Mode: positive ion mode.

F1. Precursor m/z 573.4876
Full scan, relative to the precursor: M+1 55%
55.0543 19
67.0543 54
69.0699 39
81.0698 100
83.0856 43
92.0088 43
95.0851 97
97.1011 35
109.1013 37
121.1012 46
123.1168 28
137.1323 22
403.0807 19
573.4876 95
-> The ion is best explained as C37H65O4+. Retention time: 24.2 min. Energy setting: 30.
Peaks:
55.0543 C4H7+
67.0543 C5H7+
69.0699 C5H9+
81.0698 C6H9+
83.0856 C6H11+
95.0851 C7H11+
97.1011 C7H13+
109.1013 C8H13+
121.1012 C9H13+
123.1168 C9H15+
137.1323 C10H17+
573.4876 C37H65O4+ precursor

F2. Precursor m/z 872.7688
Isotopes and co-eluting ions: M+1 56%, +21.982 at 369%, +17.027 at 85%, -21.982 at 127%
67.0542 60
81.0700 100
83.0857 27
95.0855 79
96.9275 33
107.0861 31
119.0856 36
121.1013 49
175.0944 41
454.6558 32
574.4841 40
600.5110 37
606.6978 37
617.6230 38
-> Tentative composition C55H102NO6+. Retention time: 24.2 min. Energy setting: 30.
Peaks:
67.0542 C5H7+
81.0700 C6H9+
83.0857 C6H11+
95.0855 C7H11+
107.0861 C8H11+
119.0856 C9H11+
121.1013 C9H13+
600.5110 C39H68O4+•
617.6230 C42H81O2+

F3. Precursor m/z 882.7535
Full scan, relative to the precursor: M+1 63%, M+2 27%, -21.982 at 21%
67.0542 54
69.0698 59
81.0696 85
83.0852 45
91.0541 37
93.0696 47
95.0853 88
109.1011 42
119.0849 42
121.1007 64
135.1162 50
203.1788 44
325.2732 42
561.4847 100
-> Composition C56H100NO6+; not identified further. (p = 0.99). Retention time: 24.3 min. Energy setting: 30.
Peaks:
67.0542 C5H7+
69.0698 C5H9+
81.0696 C6H9+
83.0852 C6H11+
91.0541 C7H7+
93.0696 C7H9+
95.0853 C7H11+
109.1011 C8H13+
119.0849 C9H11+
121.1007 C9H13+
135.1162 C10H15+
203.1788 C15H23+
325.2732 C20H37O3+
561.4847 C36H65O4+

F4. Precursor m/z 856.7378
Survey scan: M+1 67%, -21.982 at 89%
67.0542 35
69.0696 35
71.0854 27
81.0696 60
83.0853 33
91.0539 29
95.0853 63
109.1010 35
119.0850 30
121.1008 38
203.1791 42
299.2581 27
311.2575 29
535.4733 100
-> Composition C54H98NO6+; not identified further. (p = 0.99). Retention time: 24.3 min. Energy setting: 30.
Peaks:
67.0542 C5H7+
69.0696 C5H9+
71.0854 C5H11+
81.0696 C6H9+
83.0853 C6H11+
91.0539 C7H7+
95.0853 C7H11+
109.1010 C8H13+
119.0850 C9H11+
121.1008 C9H13+
203.1791 C15H23+
299.2581 C18H35O3+
311.2575 C19H35O3+
535.4733 C37H61NO+•

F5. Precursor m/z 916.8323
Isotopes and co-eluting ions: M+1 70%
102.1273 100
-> Composition C58H110NO6+; not identified further. (p = 0.91). Retention time: 24.4 min. Energy setting: 30.

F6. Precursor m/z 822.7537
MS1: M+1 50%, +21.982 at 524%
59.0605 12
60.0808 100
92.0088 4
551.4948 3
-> Composition C51H100NO6+; not identified further. (p = 0.98). Retention time: 24.5 min. Energy setting: 30.

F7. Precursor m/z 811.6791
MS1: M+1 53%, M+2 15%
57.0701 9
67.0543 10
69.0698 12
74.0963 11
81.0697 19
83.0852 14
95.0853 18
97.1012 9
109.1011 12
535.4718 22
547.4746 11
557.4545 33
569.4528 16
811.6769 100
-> Tentative composition C50H92NaO6+. Retention time: 24.5 min. Energy setting: 30.
Peaks:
57.0701 C4H9+
67.0543 C5H7+
69.0698 C5H9+
81.0697 C6H9+
83.0852 C6H11+
95.0853 C7H11+
97.1012 C7H13+
109.1011 C8H13+
535.4718 C34H63O4+
569.4528 C35H62NaO4+
811.6769 C50H92NaO6+ precursor

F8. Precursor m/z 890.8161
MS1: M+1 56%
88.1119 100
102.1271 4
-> Composition C56H108NO6+; not identified further. (p = 0.92). Retention time: 24.6 min. Energy setting: 30.

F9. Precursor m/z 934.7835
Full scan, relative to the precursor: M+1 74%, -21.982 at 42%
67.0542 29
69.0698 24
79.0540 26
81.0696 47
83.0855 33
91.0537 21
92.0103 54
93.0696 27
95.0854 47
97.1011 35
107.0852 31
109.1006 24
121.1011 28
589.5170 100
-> Ion C60H104NO6+, likely [M+NH4]+ of C60H100O6; structure open. (p = 0.98). Retention time: 24.6 min. Energy setting: 30.
Peaks:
67.0542 C5H7+
69.0698 C5H9+
79.0540 C6H7+
81.0696 C6H9+
83.0855 C6H11+
91.0537 C7H7+
93.0696 C7H9+
95.0854 C7H11+
97.1011 C7H13+
107.0852 C8H11+
109.1006 C8H13+
121.1011 C9H13+
589.5170 C38H69O4+

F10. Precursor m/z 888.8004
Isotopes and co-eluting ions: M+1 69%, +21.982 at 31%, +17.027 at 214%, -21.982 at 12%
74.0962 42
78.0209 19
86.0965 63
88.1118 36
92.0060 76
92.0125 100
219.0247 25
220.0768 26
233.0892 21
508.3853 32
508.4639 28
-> Composition C56H106NO6+; not identified further. (p = 0.95). Retention time: 24.7 min. Energy setting: 30.

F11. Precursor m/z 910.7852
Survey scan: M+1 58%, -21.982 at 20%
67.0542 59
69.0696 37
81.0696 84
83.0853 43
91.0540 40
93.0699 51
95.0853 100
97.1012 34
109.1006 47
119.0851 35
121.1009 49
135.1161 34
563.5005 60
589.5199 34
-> Composition C58H104NO6+; not identified further. (p = 1.00). Retention time: 25.0 min. Energy setting: 30.
Peaks:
67.0542 C5H7+
69.0696 C5H9+
81.0696 C6H9+
83.0853 C6H11+
91.0540 C7H7+
93.0699 C7H9+
95.0853 C7H11+
97.1012 C7H13+
109.1006 C8H13+
119.0851 C9H11+
121.1009 C9H13+
135.1161 C10H15+
563.5005 C36H67O4+
589.5199 C41H67NO+•

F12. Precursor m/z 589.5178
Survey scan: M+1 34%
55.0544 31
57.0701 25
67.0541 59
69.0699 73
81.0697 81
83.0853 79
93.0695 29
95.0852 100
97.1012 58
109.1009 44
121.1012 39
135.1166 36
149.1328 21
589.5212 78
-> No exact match. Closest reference: DG 34:1 ([M+H-H2O]+ 577.5190), shifted by +12.0000 (+C). That gives C38H69O4+. The formula is firmer than the structure. Retention time: 25.0 min. Energy setting: 30.
Peaks:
55.0544 C4H7+
57.0701 C4H9+
67.0541 C5H7+
69.0699 C5H9+
81.0697 C6H9+
83.0853 C6H11+
93.0695 C7H9+
95.0852 C7H11+
97.1012 C7H13+
109.1009 C8H13+
121.1012 C9H13+
135.1166 C10H15+
149.1328 C11H17+
589.5212 C38H69O4+ precursor

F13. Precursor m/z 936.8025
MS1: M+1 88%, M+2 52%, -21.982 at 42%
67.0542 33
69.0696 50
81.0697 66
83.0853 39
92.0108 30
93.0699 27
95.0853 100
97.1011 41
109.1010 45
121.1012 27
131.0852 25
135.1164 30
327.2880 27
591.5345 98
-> Ion C60H106NO6+, likely [M+NH4]+ of C60H102O6; structure open. Class: Glycerolipids. (p = 0.97). Retention time: 25.2 min. Energy setting: 30.
Peaks:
67.0542 C5H7+
69.0696 C5H9+
81.0697 C6H9+
83.0853 C6H11+
93.0699 C7H9+
95.0853 C7H11+
97.1011 C7H13+
109.1010 C8H13+
121.1012 C9H13+
131.0852 C10H11+
135.1164 C10H15+
327.2880 C20H39O3+
591.5345 C38H71O4+

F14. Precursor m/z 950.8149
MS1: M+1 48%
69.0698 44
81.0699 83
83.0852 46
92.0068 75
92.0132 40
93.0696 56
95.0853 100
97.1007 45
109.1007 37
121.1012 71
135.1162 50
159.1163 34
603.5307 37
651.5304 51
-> Composition C61H108NO6+; not identified further. (p = 1.00). Retention time: 25.3 min. Energy setting: 30.
Peaks:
69.0698 C5H9+
81.0699 C6H9+
83.0852 C6H11+
93.0696 C7H9+
95.0853 C7H11+
97.1007 C7H13+
109.1007 C8H13+
121.1012 C9H13+
135.1162 C10H15+
159.1163 C12H15+

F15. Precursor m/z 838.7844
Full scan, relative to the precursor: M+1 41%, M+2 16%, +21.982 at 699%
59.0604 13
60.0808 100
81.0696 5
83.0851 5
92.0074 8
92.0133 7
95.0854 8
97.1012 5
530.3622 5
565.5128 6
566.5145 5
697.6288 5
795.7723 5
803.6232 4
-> Composition C52H104NO6+; not identified further. (p = 0.96). Retention time: 25.4 min. Energy setting: 30.
Peaks:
81.0696 C6H9+
83.0851 C6H11+
95.0854 C7H11+
97.1012 C7H13+
566.5145 C35H68NO4+

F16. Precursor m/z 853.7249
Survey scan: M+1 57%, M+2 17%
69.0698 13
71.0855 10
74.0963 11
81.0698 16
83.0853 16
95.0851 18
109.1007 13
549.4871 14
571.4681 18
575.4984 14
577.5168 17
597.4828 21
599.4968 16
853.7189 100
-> Ion C53H98NaO6+, likely [M+Na]+ of C53H98O6; structure open. (p = 0.93). Retention time: 25.4 min. Energy setting: 30.
Peaks:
69.0698 C5H9+
71.0855 C5H11+
81.0698 C6H9+
83.0853 C6H11+
95.0851 C7H11+
109.1007 C8H13+
549.4871 C35H65O4+
571.4681 C35H64NaO4+
575.4984 C35H68NaO4+
597.4828 C37H66NaO4+
853.7189 C53H98NaO6+ precursor

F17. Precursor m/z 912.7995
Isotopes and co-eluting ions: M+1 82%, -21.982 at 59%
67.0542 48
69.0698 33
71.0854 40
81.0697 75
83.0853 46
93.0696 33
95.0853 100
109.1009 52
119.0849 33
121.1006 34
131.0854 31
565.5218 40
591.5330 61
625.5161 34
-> Composition C58H106NO6+; not identified further. (p = 0.99). Retention time: 25.5 min. Energy setting: 30.
Peaks:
67.0542 C5H7+
69.0698 C5H9+
71.0854 C5H11+
81.0697 C6H9+
83.0853 C6H11+
93.0696 C7H9+
95.0853 C7H11+
109.1009 C8H13+
119.0849 C9H11+
121.1006 C9H13+
131.0854 C10H11+
565.5218 C39H67NO+•
591.5330 C38H71O4+
625.5161 C41H69O4+

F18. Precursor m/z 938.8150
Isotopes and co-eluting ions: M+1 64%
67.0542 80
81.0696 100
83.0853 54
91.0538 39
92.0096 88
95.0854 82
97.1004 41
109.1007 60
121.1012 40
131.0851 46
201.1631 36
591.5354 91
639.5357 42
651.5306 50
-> Composition C60H108NO6+; not identified further. Class: Glycerolipids. (p = 0.93). Retention time: 25.5 min. Energy setting: 30.
Peaks:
67.0542 C5H7+
81.0696 C6H9+
83.0853 C6H11+
91.0538 C7H7+
95.0854 C7H11+
97.1004 C7H13+
109.1007 C8H13+
121.1012 C9H13+
131.0851 C10H11+
201.1631 C15H21+
591.5354 C41H69NO+•

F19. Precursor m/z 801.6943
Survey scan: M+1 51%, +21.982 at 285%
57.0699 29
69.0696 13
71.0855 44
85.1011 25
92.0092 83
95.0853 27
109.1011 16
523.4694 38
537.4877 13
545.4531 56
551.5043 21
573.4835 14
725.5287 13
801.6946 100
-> Tentative composition C49H94NaO6+. Retention time: 25.5 min. Energy setting: 30.
Peaks:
57.0699 C4H9+
69.0696 C5H9+
71.0855 C5H11+
85.1011 C6H13+
95.0853 C7H11+
109.1011 C8H13+
537.4877 C34H65O4+
545.4531 C33H62NaO4+
573.4835 C35H66NaO4+
801.6946 C49H94NaO6+ precursor

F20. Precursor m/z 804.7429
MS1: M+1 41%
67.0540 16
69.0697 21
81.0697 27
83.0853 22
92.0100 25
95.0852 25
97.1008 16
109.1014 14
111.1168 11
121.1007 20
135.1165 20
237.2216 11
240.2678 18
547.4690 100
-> Tentative composition C51H98NO5+. Retention time: 25.6 min. Energy setting: 30.
Peaks:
67.0540 C5H7+
69.0697 C5H9+
81.0697 C6H9+
83.0853 C6H11+
95.0852 C7H11+
97.1008 C7H13+
109.1014 C8H13+
111.1168 C8H15+
121.1007 C9H13+
135.1165 C10H15+
237.2216 C16H29O+
240.2678 C16H34N+
547.4690 C35H63O4+

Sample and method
Organism or sample type: Mus musculus
Instrument: Thermo Q Exactive Orbitrap
Preparation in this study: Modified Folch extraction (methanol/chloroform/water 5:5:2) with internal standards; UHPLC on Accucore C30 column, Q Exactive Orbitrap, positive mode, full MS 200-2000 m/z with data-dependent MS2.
Sample: strain: 3T3-L1; time: 96 h; dose: 100 uM; genotype: wild type; material: differentiated adipocytes (cultured cells); treatment: branched-chain fatty acid mix (iso-FA 16:0, iso-FA 17:0, anteiso-FA 17:0)
Data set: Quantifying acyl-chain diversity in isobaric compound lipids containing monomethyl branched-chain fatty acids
